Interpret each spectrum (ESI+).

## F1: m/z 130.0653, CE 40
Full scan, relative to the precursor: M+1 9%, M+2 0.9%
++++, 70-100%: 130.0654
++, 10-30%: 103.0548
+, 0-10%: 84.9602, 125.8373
Ion formula C9H8N+; adduct and structure open. Possibly formed in the source. Retention time: 304 s.
Fragment ions: 130.0654: C9H8N+ precursor; 103.0548: C8H7+ loss of HCN

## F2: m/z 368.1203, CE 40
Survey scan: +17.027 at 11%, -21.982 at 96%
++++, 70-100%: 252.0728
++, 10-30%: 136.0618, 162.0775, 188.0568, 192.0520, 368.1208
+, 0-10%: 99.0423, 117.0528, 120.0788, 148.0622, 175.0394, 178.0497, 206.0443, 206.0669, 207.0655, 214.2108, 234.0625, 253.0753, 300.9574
Ion C14H18N5O7+, likely [M+H]+ of C14H17N5O7; structure open. Class: Purine nucleosides. Retention time: 304 s.
Chance of each structure for C14H17N5O7 [M+H]+: O=C(O)CC(Nc1ncnc2c1ncn2C1CC(O)C(CO)O1)C(=O)O (in silico) 0.21; not listed 0.79
Fragment ions: 368.1208: C14H18N5O7+ precursor; 252.0728: C9H10N5O4+ loss of C5H8O3; 207.0655: C11H11O4+ loss of C3H7N5O3; 192.0520: C7H6N5O2+ loss of C7H12O5; 188.0568: C8H6N5O+ loss of C6H12O6; 148.0622: C6H6N5+

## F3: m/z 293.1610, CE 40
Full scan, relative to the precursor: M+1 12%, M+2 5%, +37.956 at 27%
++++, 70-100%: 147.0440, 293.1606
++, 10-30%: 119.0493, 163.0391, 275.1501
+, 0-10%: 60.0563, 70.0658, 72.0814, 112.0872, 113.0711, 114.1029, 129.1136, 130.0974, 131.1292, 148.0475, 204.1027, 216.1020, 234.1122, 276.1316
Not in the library, but it fragments like Coumaroyl agmatine (NC(N)=NCCCCNC(=O)C=Cc1ccc(O)cc1) offset by +15.9949 = +O. Likely C14H20N4O3, observed as [M+H]+. Treat the relationship as a lead only. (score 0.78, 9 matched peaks). Retention time: 304 s.
Fragment ions: 293.1606: C14H21N4O3+ precursor; 163.0391: C9H7O3+ loss of C5H14N4; 147.0440: C9H7O2+ loss of C5H14N4O; 131.1292: C5H15N4+ loss of C9H6O3; 130.0974: C5H12N3O+ loss of C9H9NO2; 119.0493: C8H7O+ loss of C6H14N4O2; 114.1029: C5H12N3+ loss of C9H9NO3; 72.0814: C4H10N+

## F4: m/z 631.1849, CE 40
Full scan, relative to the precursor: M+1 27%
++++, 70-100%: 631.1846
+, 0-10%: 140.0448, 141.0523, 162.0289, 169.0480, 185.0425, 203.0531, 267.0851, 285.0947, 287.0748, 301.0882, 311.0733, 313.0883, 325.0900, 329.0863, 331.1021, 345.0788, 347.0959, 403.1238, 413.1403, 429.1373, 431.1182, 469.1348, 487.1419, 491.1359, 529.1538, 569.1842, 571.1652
Ion C25H36NaO17+, likely [M+Na]+ of C25H36O17; structure open. Retention time: 305 s.
Fragment ions: 631.1846: C25H36NaO17+ precursor; 571.1652: C23H32NaO15+ loss of C2H4O2; 569.1842: C24H34NaO14+ loss of CH2O3; 529.1538: C21H30NaO14+ loss of C4H6O3; 487.1419: C19H28NaO13+ loss of C6H8O4; 429.1373: C17H26NaO11+; 347.0959: C12H20NaO10+; 345.0788: C12H18NaO10+; 325.0900: C13H18NaO8+; 313.0883: C21H13O3+; 311.0733: C12H16NaO8+; 287.0748: C10H16NaO8+; 285.0947: C11H18NaO7+; 267.0851: C11H16NaO6+; 203.0531: C6H12NaO6+; 185.0425: C6H10NaO5+; 169.0480: C6H10NaO4+; 162.0289: C7H7NaO3+•; 141.0523: C5H10NaO3+

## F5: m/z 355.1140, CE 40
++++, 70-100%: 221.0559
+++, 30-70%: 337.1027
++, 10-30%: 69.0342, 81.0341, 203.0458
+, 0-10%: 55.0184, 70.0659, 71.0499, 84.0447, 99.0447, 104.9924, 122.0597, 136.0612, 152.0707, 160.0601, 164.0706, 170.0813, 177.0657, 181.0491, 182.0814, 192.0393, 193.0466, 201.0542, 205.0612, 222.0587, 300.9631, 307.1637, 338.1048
Ion C15H19N2O8+, likely [M+H]+ of C15H18N2O8; structure open. Retention time: 305 s.
Fragment ions: 337.1027: C15H17N2O7+ loss of H2O; 221.0559: C10H9N2O4+ loss of C5H10O4; 205.0612: C10H9N2O3+ loss of C5H10O5; 203.0458: C10H7N2O3+ loss of C5H12O5; 201.0542: C12H9O3+ loss of C3H10N2O5; 193.0466: C5H9N2O6+ loss of C10H10O2; 182.0814: C9H12NO3+ loss of C6H7NO5; 181.0491: C9H9O4+ loss of C6H10N2O4; 177.0657: C9H9N2O2+ loss of C6H10O6; 164.0706: C9H10NO2+ loss of C6H9NO6; 152.0707: C8H10NO2+; 99.0447: C5H7O2+; 81.0341: C5H5O+; 71.0499: C4H7O+; 70.0659: C4H8N+; 69.0342: C4H5O+; 55.0184: C3H3O+

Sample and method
Species: Triticum aestivum
MS platform: Thermo Q Exactive HF-X Orbitrap
This injection: method: positive polarity, C18; material: grain; extract: 80% methanol; strain: Zhoumai 22; chromatography: Reversed phase; Thermo Hypersil GOLD C18 (100 x 2.1mm, 1.9um); cultivar: ZM22
Title: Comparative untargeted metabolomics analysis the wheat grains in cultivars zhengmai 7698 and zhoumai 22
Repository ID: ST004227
